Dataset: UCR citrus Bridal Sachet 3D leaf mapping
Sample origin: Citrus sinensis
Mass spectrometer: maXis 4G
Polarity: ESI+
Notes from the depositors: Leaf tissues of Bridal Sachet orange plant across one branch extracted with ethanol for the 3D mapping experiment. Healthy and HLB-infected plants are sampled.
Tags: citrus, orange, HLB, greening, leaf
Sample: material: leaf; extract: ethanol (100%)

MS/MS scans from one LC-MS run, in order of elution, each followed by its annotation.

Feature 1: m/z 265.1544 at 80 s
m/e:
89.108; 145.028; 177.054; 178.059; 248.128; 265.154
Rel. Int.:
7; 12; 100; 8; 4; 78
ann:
C4H13N2+ from *NCCCCN; C9H5O2+; C10H9O3+ feruloyl acylium; -; -; C14H21N2O3+ precursor
Annotation: C14H20N2O3, seen as [M+H]+; assigned to Feruloylputrescine, COc1cc(C=CC(=O)NCCCCN)ccc1O. Class: Cinnamic acids and derivatives.
Candidates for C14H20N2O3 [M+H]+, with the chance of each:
  Feruloylputrescine, COc1cc(C=CC(=O)NCCCCN)ccc1O 99%
  other 1%

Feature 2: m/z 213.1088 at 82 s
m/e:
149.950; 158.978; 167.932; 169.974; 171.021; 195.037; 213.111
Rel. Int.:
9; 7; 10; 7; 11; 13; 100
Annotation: No annotation.

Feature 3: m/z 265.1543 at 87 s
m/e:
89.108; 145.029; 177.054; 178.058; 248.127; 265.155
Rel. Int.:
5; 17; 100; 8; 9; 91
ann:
C4H13N2+ from *NCCCCN; C9H5O2+; C10H9O3+ feruloyl acylium; -; C14H18NO3+ loss of NH3; C14H21N2O3+ precursor
Annotation: Feruloylputrescine, C14H20N2O3, [M+H]+, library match (level 2). SMILES O=C(C=Cc1ccc(O)c(OC)c1)NCCCCN

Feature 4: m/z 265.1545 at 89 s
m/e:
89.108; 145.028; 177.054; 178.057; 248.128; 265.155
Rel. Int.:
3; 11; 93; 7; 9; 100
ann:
C4H13N2+ from *NCCCCN; C9H5O2+; C10H9O3+ feruloyl acylium; -; C14H18NO3+ loss of NH3; C14H21N2O3+ precursor
Annotation: [M+H]+ of Feruloylputrescine (C14H20N2O3); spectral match. c1cc(O)c(OC)cc1C=CC(=O)NCCCCN

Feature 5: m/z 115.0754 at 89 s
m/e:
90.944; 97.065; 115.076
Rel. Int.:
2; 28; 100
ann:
-; C6H9O+ loss of H2O; C6H11O2+ precursor
Annotation: C6H11O2+; most likely C6H10O2 as [M+H]+. No structure assigned.
Candidates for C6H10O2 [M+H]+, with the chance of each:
  Hexane-2,5-dione, CC(=O)CCC(C)=O 18%
  5-Hexanolide, CC1CCCC(=O)O1 4%
  Gamma-Caprolactone, CCC1CCC(=O)O1 3%
  other 75%

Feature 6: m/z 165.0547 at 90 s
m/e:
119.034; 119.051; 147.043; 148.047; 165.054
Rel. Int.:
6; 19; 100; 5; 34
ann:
-; -; C9H7O2+ loss of H2O; -; C9H9O3+ precursor
Annotation: Composition C9H9O3+; not identified further. Class: Cinnamic acids and derivatives.

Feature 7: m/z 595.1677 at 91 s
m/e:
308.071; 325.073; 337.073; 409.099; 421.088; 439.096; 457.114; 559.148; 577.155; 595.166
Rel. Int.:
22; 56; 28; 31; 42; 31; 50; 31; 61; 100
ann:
-; C11H17O11+; C12H17O11+; C15H21O13+; -; -; -; C27H27O13+ loss of 2 H2O; C27H29O14+ loss of H2O; C27H31O15+ precursor
Annotation: Composition C27H31O15+; not identified further.

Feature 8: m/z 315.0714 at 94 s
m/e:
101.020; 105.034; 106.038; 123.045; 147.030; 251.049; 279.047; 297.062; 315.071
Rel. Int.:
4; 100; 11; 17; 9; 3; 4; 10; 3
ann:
-; C7H5O+; -; C7H7O2+; -; -; C13H11O7+ loss of 2 H2O; C13H13O8+ loss of H2O; C13H15O9+ precursor
Annotation: Composition C13H15O9+; not identified further. This ion alone may not settle the call.

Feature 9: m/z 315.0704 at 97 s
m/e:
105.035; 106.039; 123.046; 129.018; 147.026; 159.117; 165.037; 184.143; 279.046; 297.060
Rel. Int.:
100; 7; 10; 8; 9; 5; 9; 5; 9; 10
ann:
C7H5O+; -; -; C5H5O4+; -; -; -; -; -; C13H13O8+ loss of H2O
Annotation: Composition C13H15O9+; not identified further. This ion alone may not settle the call.

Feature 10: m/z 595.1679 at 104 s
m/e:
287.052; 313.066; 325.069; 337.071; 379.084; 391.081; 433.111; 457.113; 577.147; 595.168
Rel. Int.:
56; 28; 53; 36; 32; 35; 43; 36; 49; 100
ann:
C15H11O6+; -; C18H13O6+; C19H13O6+; C14H19O12+; -; C21H21O10+; -; C27H29O14+ loss of H2O; C27H31O15+ precursor
Annotation: Composition C27H31O15+; not identified further.

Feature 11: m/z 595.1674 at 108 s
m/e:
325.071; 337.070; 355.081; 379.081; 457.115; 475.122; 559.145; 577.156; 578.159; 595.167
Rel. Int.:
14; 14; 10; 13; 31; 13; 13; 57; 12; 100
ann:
C18H13O6+; C19H13O6+; C19H15O7+; -; -; C23H23O11+; C27H27O13+ loss of 2 H2O; C27H29O14+ loss of H2O; -; C27H31O15+ precursor
Annotation: Putatively Vicenin 2 (C27H30O15, [M+H]+): O=c1cc(-c2ccc(O)cc2)oc2c(C3OC(CO)C(O)C(O)C3O)c(O)c(C3OC(CO)C(O)C(O)C3O)c(O)c12

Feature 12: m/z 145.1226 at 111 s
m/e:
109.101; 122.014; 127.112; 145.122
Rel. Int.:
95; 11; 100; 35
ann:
C8H13+ loss of 2 H2O; -; C8H15O+ loss of H2O; C8H17O2+ precursor
Annotation: C8H17O2+; most likely C8H16O2 as [M+H]+. No structure assigned.
Candidates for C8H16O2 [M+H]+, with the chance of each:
  Tetrahydro-2,5-dimethyl-2H-pyranmethanol, CC1CCC(C)(CO)OC1 6%
  2,5,6-trimethyloxan-2-ol, CC1CCC(C)(O)OC1C 4%
  other 90%
